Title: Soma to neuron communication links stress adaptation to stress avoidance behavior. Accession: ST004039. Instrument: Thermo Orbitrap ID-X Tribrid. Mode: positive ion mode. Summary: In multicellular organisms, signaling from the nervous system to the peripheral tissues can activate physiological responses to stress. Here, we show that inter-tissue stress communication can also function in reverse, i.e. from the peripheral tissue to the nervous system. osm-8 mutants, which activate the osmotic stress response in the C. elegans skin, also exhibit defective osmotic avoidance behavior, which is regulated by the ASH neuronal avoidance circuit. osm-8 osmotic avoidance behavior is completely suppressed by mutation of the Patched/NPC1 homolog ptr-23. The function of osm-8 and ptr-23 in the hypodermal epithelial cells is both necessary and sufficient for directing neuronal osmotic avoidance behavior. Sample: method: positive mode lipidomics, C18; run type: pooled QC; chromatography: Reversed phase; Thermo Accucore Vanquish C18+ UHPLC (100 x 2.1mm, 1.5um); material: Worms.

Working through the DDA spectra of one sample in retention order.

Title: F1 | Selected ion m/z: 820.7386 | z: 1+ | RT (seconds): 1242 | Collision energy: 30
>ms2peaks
95.0853  671 C7H11+;
96.0887  157;
97.1009  340 C7H13+;
109.1009  493 C8H13+;
111.1165  216 C8H15+;
121.1011  280 C9H13+;
123.1166  275 C9H15+;
135.1167  277 C10H15+;
137.1329  144 C10H17+;
237.2206  142 C16H29O+;
521.4576  235;
522.4603  666;
523.4629  506;
535.4714  419 C34H63O4+;
536.4754  999;
537.4782  866;
549.4875  349 C35H65O4+;
550.4911  862;
551.4938  800;
561.4879  230 C36H65O4+;
562.4907  781;
563.4946  820;
564.5046  231;
565.5093  180;
576.5051  164;
577.5139  197;
590.5244  223 C38H70O4+•;
591.5269  266
END
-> Level 3: TG 48:2 | C51H94O6 | [M+NH4]+.

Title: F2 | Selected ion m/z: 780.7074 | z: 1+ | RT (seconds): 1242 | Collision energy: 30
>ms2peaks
83.0852  160 C6H11+;
88.1120  801;
95.0856  308 C7H11+;
97.1011  196 C7H13+;
102.1276  220;
118.1226  152;
121.1007  164 C9H13+;
134.8919  128;
456.4464  130;
495.4376  765;
507.4398  306 C32H59O4+;
523.4753  230;
535.4724  999 C34H63O4+;
563.5082  214;
569.8170  140;
751.7085  150
END
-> The ion is C48H94NO6+. Likely class: Glycerolipids. Estimated probability 0.99.

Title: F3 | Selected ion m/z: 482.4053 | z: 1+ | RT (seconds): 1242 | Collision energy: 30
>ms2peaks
74.0571  121;
82.0220  96;
88.1122  227;
89.0595  972;
102.1282  203;
133.0857  999;
177.1124  253;
283.1747  510 C12H27O7+
END
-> The ion is C25H56NO7+. Likely class: Organooxygen compounds. Estimated probability 0.98.

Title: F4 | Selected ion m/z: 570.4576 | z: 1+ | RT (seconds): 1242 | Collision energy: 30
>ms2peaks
87.0442  119 C4H7O2+;
88.1122  181;
89.0596  999 C4H9O2+;
102.1278  118;
133.0856  949 C6H13O3+;
133.9796  94;
177.1124  292 C8H17O4+;
259.9586  110;
371.2267  277 C16H35O9+;
378.1131  107;
385.9097  108
END
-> Likely formula C29H60O9 ([M+NH4]+, ion C29H64NO9+). Likely class: Organooxygen compounds. Estimated probability 0.93.
Candidates for C29H60O9 [M+NH4]+, with the chance of each: CCCCCCCCCCCC(C)OCCOCCOCCOCCOCCOCCOCCOCCO 26% | CCCCCCCCCCCCCOCCOCCOCCOCCOCCOCCOCCOCCO 14% | CCCCCCCCCCC(CC)OCCOCCOCCOCCOCCOCCOCCOCCO (in silico) 4% | CCCCCCC(CCCCCC)OCCOCCOCCOCCOCCOCCOCCOCCO (in silico) 3% | other 53%

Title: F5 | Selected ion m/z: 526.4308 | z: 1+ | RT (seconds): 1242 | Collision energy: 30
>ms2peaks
74.0961  71;
88.1121  182;
89.0596  922;
102.1274  87;
133.0859  999;
177.1123  149;
196.7691  74;
327.2015  315 C14H31O8+
END
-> Likely formula C27H56O8 ([M+NH4]+, ion C27H60NO8+). Likely class: Organooxygen compounds. Estimated probability 0.97.
Candidates for C27H56O8 [M+NH4]+, with the chance of each: CCCCCCCCCCCCCOCCOCCOCCOCCOCCOCCOCCO 19% | CCCCCCCCCCCC(C)OCCOCCOCCOCCOCCOCCOCCO (in silico) 10% | other 71%
